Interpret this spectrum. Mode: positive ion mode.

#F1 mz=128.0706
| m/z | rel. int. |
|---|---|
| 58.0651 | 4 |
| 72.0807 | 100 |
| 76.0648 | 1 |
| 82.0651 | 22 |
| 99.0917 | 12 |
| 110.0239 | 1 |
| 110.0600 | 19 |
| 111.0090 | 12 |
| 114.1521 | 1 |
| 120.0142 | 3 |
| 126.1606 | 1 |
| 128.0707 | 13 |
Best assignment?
Likely formula C6H9NO2 ([M+H]+, ion C6H10NO2+). (p = 0.89). tR 612 s.
Ranked candidates for C6H9NO2 [M+H]+: 5-methyl-3,4-dihydro-2H-1,4-oxazepin-7-one, CC1=CC(=O)OCCN1 16%; 5-hydroxy-1-azabicyclo[2.2.1]heptan-3-one, O=C1CN2CC(O)C1C2 13%; 8-oxa-3-azabicyclo[5.1.0]octan-2-one, O=C1NCCCC2OC12 10%; not listed 61%

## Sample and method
Source given for the study: environmental samples
Acquired on: LTQ Orbitrap Velos Pro
Study design: Stream water from hydraulic-fracturing-impacted and unimpacted streams was amended with the biocide DBNPA and incubated in microcosms. The study looks for DBNPA degradation products and brominated by-products over time in biotic and abiotic microcosms.
Run details: time: day 0; microcosm type: abiotic; material: stream water; treatment: DBNPA biocide; setting: West Elk stream; health: hydraulic fracturing unimpacted
Data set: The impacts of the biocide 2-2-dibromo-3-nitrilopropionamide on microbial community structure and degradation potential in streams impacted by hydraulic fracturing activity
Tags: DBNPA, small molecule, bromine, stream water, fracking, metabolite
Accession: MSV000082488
